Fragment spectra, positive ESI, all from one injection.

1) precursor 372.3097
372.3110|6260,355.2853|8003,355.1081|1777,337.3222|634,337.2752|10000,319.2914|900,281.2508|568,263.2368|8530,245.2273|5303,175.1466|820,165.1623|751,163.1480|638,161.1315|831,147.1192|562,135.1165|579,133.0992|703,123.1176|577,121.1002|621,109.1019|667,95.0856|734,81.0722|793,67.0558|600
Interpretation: Lipid MG 18:2 (C21H38O4, [M+NH4]+); chains and positions are not fixed. RT 135 s.
Annotated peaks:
  95.0856: C7H11+
  109.1019: C8H13+
  121.1002: C9H13+
  123.1176: C9H15+
  135.1165: C10H15+
  161.1315: C12H17+
  163.1480: C12H19+
  245.2273: C18H29+
  263.2368: C18H31O+
  337.2752: C21H37O3+
  355.2853: C21H39O4+
  372.3110: C21H42NO4+ precursor

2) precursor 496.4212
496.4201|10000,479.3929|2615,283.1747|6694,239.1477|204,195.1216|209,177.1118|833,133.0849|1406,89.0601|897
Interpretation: C26H58NO7+; most likely C26H54O7 as [M+NH4]+. No structure assigned. RT 149 s.
Chance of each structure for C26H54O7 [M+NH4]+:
  3,6,9,12,15,18-Hexaoxadotriacontan-1-ol, CCCCCCCCCCCCCCOCCOCCOCCOCCOCCOCCO (0.30)
  CCCCCCCCCCCCC(C)OCCOCCOCCOCCOCCOCCO (in silico) (0.07)
  something else (0.63)
Annotated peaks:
  283.1747: C12H27O7+
  479.3929: C26H55O7+
  496.4201: C26H58NO7+ precursor

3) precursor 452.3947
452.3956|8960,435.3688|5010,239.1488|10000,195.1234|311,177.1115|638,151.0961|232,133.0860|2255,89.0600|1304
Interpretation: C24H54NO6+; most likely C24H50O6 as [M+NH4]+. No structure assigned. Class: Organooxygen compounds. RT 151 s.
Chance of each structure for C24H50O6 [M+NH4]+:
  CCCCCCCCCCCCCCOCCOCCOCCOCCOCCO (0.43)
  CCCCCCCCCCCCC(C)OCCOCCOCCOCCOCCO (in silico) (0.05)
  something else (0.52)
Annotated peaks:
  239.1488: C10H23O6+
  435.3688: C24H51O6+
  452.3956: C24H54NO6+ precursor

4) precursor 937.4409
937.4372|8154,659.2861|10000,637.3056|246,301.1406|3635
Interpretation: Unassigned. RT 154 s.

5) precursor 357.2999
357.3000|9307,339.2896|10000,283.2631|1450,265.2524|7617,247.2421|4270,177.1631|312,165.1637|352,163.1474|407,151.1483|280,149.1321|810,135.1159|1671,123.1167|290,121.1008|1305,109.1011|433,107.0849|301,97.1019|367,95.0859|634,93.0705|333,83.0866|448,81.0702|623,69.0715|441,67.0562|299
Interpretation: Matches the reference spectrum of MG 18:1: C21H40O4, ion [M+H]+. RT 166 s.
Annotated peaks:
  81.0702: C6H9+
  93.0705: C7H9+
  95.0859: C7H11+
  97.1019: C7H13+
  107.0849: C8H11+
  109.1011: C8H13+
  121.1008: C9H13+
  123.1167: C9H15+
  135.1159: C10H15+
  149.1321: C11H17+
  151.1483: C11H19+
  163.1474: C12H19+
  165.1637: C12H21+
  177.1631: C13H21+
  247.2421: C18H31+
  265.2524: C18H33O+
  283.2631: C18H35O2+
  339.2896: C21H39O3+
  357.3000: C21H41O4+ precursor

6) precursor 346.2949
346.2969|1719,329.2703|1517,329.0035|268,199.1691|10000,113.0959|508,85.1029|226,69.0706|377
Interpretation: C19H40NO4+; most likely C19H36O4 as [M+NH4]+. No structure assigned. RT 181 s.
Chance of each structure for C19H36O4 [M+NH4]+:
  (3-heptanoyloxy-2,2-dimethylpropyl) heptanoate, CCCCCCC(=O)OCC(C)(C)COC(=O)CCCCCC (0.28)
  4-heptanoyloxypentan-2-yl heptanoate, CCCCCCC(=O)OC(C)CC(C)OC(=O)CCCCCC (0.06)
  5-heptanoyloxypentyl heptanoate, CCCCCCC(=O)OCCCCCOC(=O)CCCCCC (0.04)
  something else (0.62)
Annotated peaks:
  113.0959: C7H13O+
  199.1691: C12H23O2+
  346.2969: C19H40NO4+ precursor

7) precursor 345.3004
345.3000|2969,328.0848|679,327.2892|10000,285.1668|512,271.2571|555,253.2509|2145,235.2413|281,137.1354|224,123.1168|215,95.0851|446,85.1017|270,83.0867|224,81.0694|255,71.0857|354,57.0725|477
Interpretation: Ion formula C20H41O4+; adduct and structure open. RT 186 s.
Annotated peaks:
  95.0851: C7H11+
  253.2509: C17H33O+
  327.2892: C20H39O3+
  345.3000: C20H41O4+ precursor

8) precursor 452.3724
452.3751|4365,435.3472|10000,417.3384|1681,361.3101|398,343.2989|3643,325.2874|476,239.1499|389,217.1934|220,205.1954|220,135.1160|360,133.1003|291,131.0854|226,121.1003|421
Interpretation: Lipid MG 24:4 (C27H46O4, [M+NH4]+); chains and positions are not fixed. RT 215 s.
Annotated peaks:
  121.1003: C9H13+
  325.2874: C24H37+
  343.2989: C24H39O+
  435.3472: C27H47O4+
  452.3751: C27H50NO4+ precursor

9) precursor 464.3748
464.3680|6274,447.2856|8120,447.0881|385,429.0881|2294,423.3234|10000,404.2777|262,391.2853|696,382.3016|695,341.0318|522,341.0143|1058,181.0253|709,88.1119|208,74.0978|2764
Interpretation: Not annotated. RT 217 s.

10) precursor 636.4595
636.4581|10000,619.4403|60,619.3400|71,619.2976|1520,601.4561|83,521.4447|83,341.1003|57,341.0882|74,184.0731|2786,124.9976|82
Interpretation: PC 25:0, C33H66NO8P, [M+H]+; phosphatidylcholine by its class-specific fragments. RT 244 s.
Annotated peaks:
  184.0731: C5H15NO4P+
  636.4581: C33H67NO8P+ precursor

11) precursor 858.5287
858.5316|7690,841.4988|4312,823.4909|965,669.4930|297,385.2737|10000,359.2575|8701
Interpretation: Best ion formula, uncertain: C48H77NO10P+. RT 256 s.
Annotated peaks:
  359.2575: C23H35O3+
  385.2737: C25H37O3+
  823.4909: C48H72O9P+
  841.4988: C48H74O10P+
  858.5316: C48H77NO10P+ precursor

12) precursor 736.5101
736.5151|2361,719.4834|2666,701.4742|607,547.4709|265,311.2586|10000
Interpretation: C38H75NO10P+; most likely C38H71O10P as [M+NH4]+. No structure assigned. RT 267 s.
Annotated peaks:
  311.2586: C19H35O3+
  701.4742: C38H70O9P+
  719.4834: C38H72O10P+
  736.5151: C38H75NO10P+ precursor

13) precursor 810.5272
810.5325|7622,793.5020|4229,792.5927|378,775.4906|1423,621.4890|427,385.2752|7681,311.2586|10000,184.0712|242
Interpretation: Ion formula C44H77NO10P+; adduct and structure open. RT 273 s.
Annotated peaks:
  311.2586: C19H35O3+
  621.4890: C41H65O4+
  775.4906: C44H72O9P+
  793.5020: C44H74O10P+
  810.5325: C44H77NO10P+ precursor

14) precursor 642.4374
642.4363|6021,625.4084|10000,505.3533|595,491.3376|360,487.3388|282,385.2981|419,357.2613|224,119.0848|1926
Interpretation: The ion is best explained as C38H60NO7+. RT 275 s.
Annotated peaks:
  119.0848: C9H11+
  505.3533: C30H49O6+
  625.4084: C38H57O7+
  642.4363: C38H60NO7+ precursor

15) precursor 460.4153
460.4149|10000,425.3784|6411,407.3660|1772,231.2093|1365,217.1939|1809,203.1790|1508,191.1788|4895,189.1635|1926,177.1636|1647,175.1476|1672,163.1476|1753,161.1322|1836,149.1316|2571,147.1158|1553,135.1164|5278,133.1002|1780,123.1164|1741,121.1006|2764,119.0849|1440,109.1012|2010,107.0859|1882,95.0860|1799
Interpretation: C30H54NO2+; most likely C30H50O2 as [M+NH4]+. No structure assigned. RT 277 s.
Chance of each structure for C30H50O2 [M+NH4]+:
  diepoxysqualene, CC(=CCCC=C(C)CCC=C(C)CCC1OC1(C)C)CCC=C(C)CCC1OC1(C)C (0.21)
  CC(=CCCC=C(C)CCC1OC1(C)C)CCC=C(C)CCC=C(C)CCC1OC1(C)C (0.04)
  Lup-20(29)-ene-2alpha,3beta-diol, C=C(C)C1CCC2(C)CCC3(C)C(CCC4C5(C)CC(O)C(O)C(C)(C)C5CCC43C)C12 (0.03)
  something else (0.72)
Annotated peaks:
  95.0860: C7H11+
  107.0859: C8H11+
  109.1012: C8H13+
  119.0849: C9H11+
  121.1006: C9H13+
  123.1164: C9H15+
  133.1002: C10H13+
  135.1164: C10H15+
  147.1158: C11H15+
  149.1316: C11H17+
  161.1322: C12H17+
  163.1476: C12H19+
  175.1476: C13H19+
  177.1636: C13H21+
  189.1635: C14H21+
  191.1788: C14H23+
  203.1790: C15H23+
  217.1939: C16H25+
  231.2093: C17H27+
  407.3660: C30H47+
  425.3784: C30H49O+
  460.4149: C30H54NO2+ precursor

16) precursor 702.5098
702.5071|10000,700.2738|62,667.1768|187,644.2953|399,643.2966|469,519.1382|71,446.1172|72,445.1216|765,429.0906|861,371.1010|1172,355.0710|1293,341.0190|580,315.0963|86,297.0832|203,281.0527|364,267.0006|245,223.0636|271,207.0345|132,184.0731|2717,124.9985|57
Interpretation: Lipid: PC 30:2 (C38H72NO8P, [M+H]+). RT 282 s.
Annotated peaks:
  184.0731: C5H15NO4P+
  702.5071: C38H73NO8P+ precursor

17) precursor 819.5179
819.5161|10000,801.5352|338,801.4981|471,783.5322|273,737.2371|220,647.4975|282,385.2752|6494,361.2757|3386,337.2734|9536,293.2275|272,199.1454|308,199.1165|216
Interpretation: Best ion formula, uncertain: C46H76O10P+. RT 283 s.
Annotated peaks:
  337.2734: C21H37O3+
  385.2752: C25H37O3+
  819.5161: C46H76O10P+ precursor

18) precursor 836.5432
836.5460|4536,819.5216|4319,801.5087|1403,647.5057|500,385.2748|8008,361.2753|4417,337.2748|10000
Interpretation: Ion formula C46H79NO10P+; adduct and structure open. RT 283 s.
Annotated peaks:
  337.2748: C21H37O3+
  385.2748: C25H37O3+
  801.5087: C46H74O9P+
  836.5460: C46H79NO10P+ precursor

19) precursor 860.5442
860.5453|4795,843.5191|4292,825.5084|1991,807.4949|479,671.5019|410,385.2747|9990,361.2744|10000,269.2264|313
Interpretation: Best ion formula, uncertain: C48H79NO10P+. RT 283 s.
Annotated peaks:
  361.2744: C23H37O3+
  385.2747: C25H37O3+
  807.4949: C48H72O8P+
  825.5084: C48H74O9P+
  843.5191: C48H76O10P+
  860.5453: C48H79NO10P+ precursor

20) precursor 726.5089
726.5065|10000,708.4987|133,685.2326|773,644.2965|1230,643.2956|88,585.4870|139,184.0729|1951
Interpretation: Precursor ion composition C40H73NO8P+; no structure assigned. RT 287 s.
Annotated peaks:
  184.0729: C5H15NO4P+
  585.4870: C38H65O4+
  708.4987: C40H71NO7P+
  726.5065: C40H73NO8P+ precursor

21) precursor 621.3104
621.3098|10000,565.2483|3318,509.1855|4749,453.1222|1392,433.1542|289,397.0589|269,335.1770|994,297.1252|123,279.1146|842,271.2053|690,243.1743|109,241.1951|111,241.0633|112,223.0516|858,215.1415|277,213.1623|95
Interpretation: C33H51O7P2+; most likely C33H50O7P2 as [M+H]+. No structure assigned. RT 287 s.
Chance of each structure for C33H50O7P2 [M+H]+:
  CC(C)(C)c1ccc(OP2OCC3(CO2)COP(=O)(Oc2ccc(C(C)(C)C)cc2C(C)(C)C)OC3)c(C(C)(C)C)c1 (0.30)
  CC(C)(C)c1ccc(OP2(=O)OCC3(CO2)COP(=O)(c2ccc(C(C)(C)C)cc2C(C)(C)C)OC3)c(C(C)(C)C)c1 (in silico) (0.04)
  something else (0.66)
Annotated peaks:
  223.0516: C11H12O3P+
  271.2053: C19H27O+
  279.1146: C15H20O3P+
  335.1770: C19H28O3P+
  397.0589: C17H19O7P2+
  433.1542: C19H31O7P2+
  453.1222: C21H27O7P2+
  509.1855: C25H35O7P2+
  565.2483: C29H43O7P2+
  621.3098: C33H51O7P2+ precursor

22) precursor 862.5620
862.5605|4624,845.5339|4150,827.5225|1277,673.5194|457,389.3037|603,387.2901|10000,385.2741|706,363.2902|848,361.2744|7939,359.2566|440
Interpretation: C48H81NO10P+; most likely C48H77O10P as [M+NH4]+. No structure assigned. Class: Glycerophospholipids. RT 292 s.
Annotated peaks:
  359.2566: C23H35O3+
  361.2744: C23H37O3+
  363.2902: C23H39O3+
  385.2741: C25H37O3+
  387.2901: C25H39O3+
  389.3037: C25H41O3+
  827.5225: C48H76O9P+
  845.5339: C48H78O10P+
  862.5605: C48H81NO10P+ precursor

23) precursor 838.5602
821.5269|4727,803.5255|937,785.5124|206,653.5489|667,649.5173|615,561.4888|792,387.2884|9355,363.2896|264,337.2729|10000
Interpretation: Ion formula C46H81NO10P+; adduct and structure open. Class: Glycerophospholipids. RT 294 s.
Annotated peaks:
  337.2729: C21H37O3+
  387.2884: C25H39O3+
  561.4888: C36H65O4+
  803.5255: C46H76O9P+

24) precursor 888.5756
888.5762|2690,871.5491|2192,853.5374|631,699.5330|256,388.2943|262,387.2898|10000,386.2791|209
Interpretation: C50H83NO10P+; most likely C50H79O10P as [M+NH4]+. No structure assigned. RT 296 s.
Annotated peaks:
  387.2898: C25H39O3+
  853.5374: C50H78O9P+
  871.5491: C50H80O10P+
  888.5762: C50H83NO10P+ precursor

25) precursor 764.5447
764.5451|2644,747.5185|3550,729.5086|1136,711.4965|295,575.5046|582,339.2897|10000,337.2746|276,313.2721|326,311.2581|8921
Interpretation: Best ion formula, uncertain: C40H79NO10P+. RT 306 s.
Annotated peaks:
  311.2581: C19H35O3+
  339.2897: C21H39O3+
  575.5046: C37H67O4+
  729.5086: C40H74O9P+
  747.5185: C40H76O10P+
  764.5451: C40H79NO10P+ precursor

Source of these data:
Run type: pooled QC
Method: QTOF positive mode
Project: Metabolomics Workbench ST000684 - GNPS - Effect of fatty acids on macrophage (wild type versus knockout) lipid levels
Keywords: Metabolomics Workbench, ST000684, MS analysis
